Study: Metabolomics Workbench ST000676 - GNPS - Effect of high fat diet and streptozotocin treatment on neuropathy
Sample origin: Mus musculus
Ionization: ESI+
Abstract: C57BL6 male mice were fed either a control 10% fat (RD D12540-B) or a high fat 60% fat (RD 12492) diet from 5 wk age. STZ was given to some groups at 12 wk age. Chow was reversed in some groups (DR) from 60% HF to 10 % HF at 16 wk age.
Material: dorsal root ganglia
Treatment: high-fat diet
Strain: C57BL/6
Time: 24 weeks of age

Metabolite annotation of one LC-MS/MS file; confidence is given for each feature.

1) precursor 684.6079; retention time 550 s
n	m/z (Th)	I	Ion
1	684.616	1.000	precursor
2	411.346	0.360	C25H47O4+
3	551.505	0.197	C35H67O4+ (loss of C6H15NO2)
4	383.316	0.196	C23H43O4+
5	467.411	0.154	C29H55O4+
6	579.540	0.130	C40H69NO+•
7	439.382	0.117
8	523.473	0.043	C33H63O4+ (loss of C8H19NO2)
9	495.431	0.027
10	309.279	0.024	C20H37O2+
11	607.571	0.019
12	553.614	0.019
13	397.330	0.013
14	495.454	0.009
Composition C41H82NO6+; not identified further. Likely class: Glycerolipids. Estimated probability 1.00.

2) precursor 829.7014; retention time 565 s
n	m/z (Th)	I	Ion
1	829.699	1.000	precursor
2	811.691	0.174	C51H91N2O5+ (loss of H2O)
3	649.629	0.057	C46H81O+ (loss of C5H12N2O5)
4	184.072	0.048	C9H12O4+•
5	742.473	0.038
6	631.625	0.033
7	59.062	0.028
8	667.645	0.023
9	264.269	0.017	C18H34N+
10	633.631	0.015
11	265.273	0.015
12	392.395	0.014
13	769.537	0.013
14	688.611	0.012
Composition C51H93N2O6+; not identified further. Another ion of the same compound would help confirm this. Estimated probability 0.91.

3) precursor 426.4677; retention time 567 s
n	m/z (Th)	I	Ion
1	426.467	1.000	precursor
2	338.379	0.817	C23H48N+ (loss of C5H12O)
3	356.390	0.557	C23H50NO+ (loss of C5H10)
4	339.387	0.111
5	340.394	0.088	C23H50N+ (loss of C5H10O)
6	382.441	0.047	C26H56N+ (loss of C2H4O)
7	324.362	0.035	C22H46N+ (loss of C6H14O)
8	58.068	0.023
Composition C28H60NO+; not identified further. Estimated probability 0.98.

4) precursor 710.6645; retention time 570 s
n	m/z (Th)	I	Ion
1	675.629	1.000	C44H83O4+ (loss of H2O + NH3)
2	710.662	0.863	precursor
3	411.381	0.440	C26H51O3+
4	339.289	0.312	C21H39O3+
5	425.398	0.060	C27H53O3+
6	264.266	0.046
7	693.634	0.031
8	325.272	0.030
9	530.522	0.027
10	439.408	0.027
11	693.666	0.024
12	311.255	0.023
diacylglycerol; DG 18:1_23:0; C44H84O5; [M+NH4]+.

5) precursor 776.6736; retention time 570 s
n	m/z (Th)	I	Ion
1	776.674	1.000	precursor
2	661.613	0.192	C43H81O4+ (loss of C5H9NO2)
3	575.498	0.167
4	480.548	0.107	C33H70N+
5	477.395	0.075	C30H53O4+
6	547.469	0.070	C35H63O4+
7	479.411	0.064	C30H55O4+
8	505.419	0.061
9	591.525	0.061	C37H69NO4+•
10	503.411	0.056	C32H55O4+
11	533.452	0.053
12	603.529	0.052
13	561.497	0.032
14	519.437	0.030	C33H59O4+
Composition C48H90NO6+; not identified further. Likely class: Glycerolipids. Estimated probability 0.92.

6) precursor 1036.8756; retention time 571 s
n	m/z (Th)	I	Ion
1	1018.865	1.000	C62H116NO9+ (loss of H2O)
2	1036.871	0.378	precursor
3	574.555	0.120	C38H72NO2+
4	592.566	0.104	C38H74NO3+
5	264.267	0.042	C18H34N+
6	602.589	0.025
Likely formula C62H117NO10 ([M+H]+, ion C62H118NO10+). Likely class: Sphingolipids. Estimated probability 0.98.
Chance of each structure for C62H117NO10 [M+H]+: 30% CCCCCCC=CCCCCCCCCCC(=O)OC1C(OCC(NC(=O)C(O)CCCCCCCCCCCCCCCCCC)C(O)C=CCCCCCCCCCCCCC)OC(CO)C(O)C1O | 5% CCCCCCC=CCCCCCCCCCC(=O)OC1C(OCC(NC(=O)C(O)CCCCCCCCCCCCCCCCCCCC)C(O)C=CCCCCCCCCCCC)OC(CO)C(O)C1O | 65% none of these

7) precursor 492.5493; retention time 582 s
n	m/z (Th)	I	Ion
1	492.550	1.000	precursor
2	102.128	0.323	C6H16N+
3	284.331	0.012
4	363.170	0.009
5	60.084	0.008
6	149.024	0.007
Composition C34H70N+; not identified further. Estimated probability 0.98.

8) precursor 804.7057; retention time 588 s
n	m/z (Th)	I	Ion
1	804.709	1.000	precursor
2	689.646	0.152	C45H85O4+ (loss of C5H9NO2)
3	575.504	0.132	C37H67O4+
4	603.536	0.098	C39H71O4+
5	505.427	0.088	C32H57O4+
6	547.468	0.080	C35H63O4+
7	507.439	0.076	C32H59O4+
8	533.456	0.073	C34H61O4+
9	414.268	0.048
10	413.270	0.048	C26H37O4+
11	531.441	0.045	C34H59O4+
12	589.527	0.041
13	561.485	0.040	C36H65O4+
14	559.475	0.038	C36H63O4+
Composition C50H94NO6+; not identified further. Estimated probability 0.98.

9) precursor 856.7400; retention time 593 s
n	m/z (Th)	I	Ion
1	856.739	1.000	precursor
2	559.472	0.171	C36H63O4+
3	561.486	0.129	C36H65O4+
4	839.717	0.118	C54H95O6+ (loss of NH3)
5	597.483	0.092	C39H65O4+
6	585.488	0.074	C38H65O4+
7	599.505	0.070	C39H67O4+
8	571.471	0.058	C37H63O4+
9	573.493	0.039
10	587.501	0.031	C38H67O4+
11	557.459	0.022	C36H61O4+
12	601.514	0.020	C39H69O4+
13	578.619	0.015
14	821.702	0.014	C54H93O5+ (loss of H2O + NH3)
Composition C54H98NO6+; not identified further. Estimated probability 1.00.

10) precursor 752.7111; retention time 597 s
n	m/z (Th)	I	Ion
1	717.674	1.000	C47H89O4+ (loss of H2O + NH3)
2	752.710	0.654	precursor
3	453.427	0.508	C29H57O3+
4	339.289	0.356	C21H39O3+
5	735.694	0.033
6	508.582	0.021
diacylglycerol; DG 18:1_26:0; C47H90O5; [M+NH4]+.

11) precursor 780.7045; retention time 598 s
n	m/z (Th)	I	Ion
1	780.702	1.000	precursor
2	507.440	0.157	C32H59O4+
3	521.455	0.135	C33H61O4+
4	509.459	0.125
5	535.473	0.117	C34H63O4+
6	481.422	0.072	C30H57O4+
7	577.519	0.070	C37H69O4+
8	563.512	0.058
9	523.470	0.058	C33H63O4+
10	508.580	0.039	C35H74N+
11	745.638	0.038
12	537.485	0.031	C34H65O4+
13	549.491	0.030
14	495.445	0.029
Composition C48H94NO6+; not identified further. Likely class: Glycerolipids. Estimated probability 1.00.

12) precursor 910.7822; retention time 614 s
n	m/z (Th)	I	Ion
1	910.785	1.000	precursor
2	589.519	0.189	C38H69O4+
3	893.752	0.125
4	625.524	0.056
5	601.518	0.050	C39H69O4+
6	611.502	0.048	C40H67O4+
7	613.520	0.038	C40H69O4+
8	599.504	0.031	C39H67O4+
9	563.504	0.027	C36H67O4+
10	637.521	0.024	C42H69O4+
11	881.766	0.024
12	623.497	0.019
13	892.851	0.018
14	575.505	0.017	C37H67O4+
Composition C58H104NO6+; not identified further. Likely class: Glycerolipids. Estimated probability 0.99.

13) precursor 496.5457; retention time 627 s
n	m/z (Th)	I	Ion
1	300.326	1.000	C19H42NO+ (loss of C14H28)
2	496.543	0.781	precursor
3	338.378	0.239	C23H48N+ (loss of C10H22O)
4	408.452	0.110
5	328.355	0.073	C21H46NO+ (loss of C12H24)
6	282.313	0.025
Composition C33H70NO+; not identified further. Estimated probability 0.95.

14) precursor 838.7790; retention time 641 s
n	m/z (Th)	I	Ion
1	838.784	1.000	precursor
2	565.518	0.549	C36H69O4+
3	551.504	0.351	C35H67O4+
4	579.531	0.111	C37H71O4+
5	537.487	0.077	C34H65O4+
6	593.545	0.017
7	523.473	0.012
Likely formula C52H100O6 ([M+NH4]+, ion C52H104NO6+). Likely class: Glycerolipids. Estimated probability 0.97.

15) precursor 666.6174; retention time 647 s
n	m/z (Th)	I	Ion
1	565.648	1.000
2	369.351	0.663	C27H45+
3	666.627	0.152
4	648.638	0.122
5	564.645	0.099
6	549.573	0.050
7	605.643	0.048
8	264.270	0.044	C18H34N+
9	551.517	0.038
10	566.627	0.034
11	648.674	0.031
12	630.645	0.031
13	590.666	0.027
14	590.688	0.027
CE 18:2, C45H76O2, [M+NH4]+; cholesteryl ester by its class-specific fragments.

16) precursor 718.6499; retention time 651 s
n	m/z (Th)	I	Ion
1	369.351	1.000	C27H45+
2	718.646	0.479	precursor
3	340.357	0.257	C22H46NO+
4	603.536	0.046
5	577.516	0.046
6	701.612	0.022
Composition C49H84NO2+; not identified further. Likely class: Steroids and steroid derivatives. Estimated probability 1.00.

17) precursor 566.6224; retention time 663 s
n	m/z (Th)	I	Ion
1	328.358	1.000	C21H46NO+
2	566.624	0.648	precursor
3	356.389	0.127	C23H50NO+
4	412.452	0.035
5	310.348	0.030
6	282.315	0.023
7	520.582	0.021
8	370.406	0.021
Composition C38H80NO+; not identified further. Likely class: Organonitrogen compounds. Estimated probability 0.98.
Chance of each structure for C38H79NO [M+H]+: 7% N-ethyl-N-octadecyloctadecan-1-amine oxide, CCCCCCCCCCCCCCCCCC[N+]([O-])(CC)CCCCCCCCCCCCCCCCCC | 5% N-ethoxy-N-octadecyloctadecan-1-amine, CCCCCCCCCCCCCCCCCCN(CCCCCCCCCCCCCCCCCC)OCC | 88% none of these

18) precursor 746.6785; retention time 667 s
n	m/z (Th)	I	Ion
1	369.351	1.000	C27H45+
2	746.680	0.471	precursor
3	605.546	0.098
4	184.071	0.034
5	729.651	0.032
[M+NH4]+ of CE 24:4, C51H84O2 (rule-based lipid annotation).

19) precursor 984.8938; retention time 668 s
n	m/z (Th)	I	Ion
1	984.895	1.000	precursor
2	687.627	0.165	C45H83O4+
3	593.678	0.156
4	594.681	0.147
5	685.611	0.115	C45H81O4+
6	599.503	0.069	C39H67O4+
7	601.520	0.068	C39H69O4+
8	592.676	0.061	C41H86N+
9	967.865	0.060	C63H115O6+ (loss of NH3)
10	899.811	0.031
11	627.535	0.017	C41H71O4+
12	689.651	0.014
13	603.542	0.011
14	661.605	0.011
Composition C63H118NO6+; not identified further. Likely class: Glycerolipids. Estimated probability 0.99.

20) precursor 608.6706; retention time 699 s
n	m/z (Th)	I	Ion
1	608.672	1.000	precursor
2	282.314	0.160	C19H40N+
3	520.581	0.127	C36H74N+ (loss of C5H12O)
4	538.590	0.020	C36H76NO+ (loss of C5H10)
5	454.501	0.018	C30H64NO+ (loss of C11H22)
6	268.299	0.007	C18H38N+
7	328.360	0.005
8	296.329	0.005
Composition C41H86NO+; not identified further. Estimated probability 0.98.
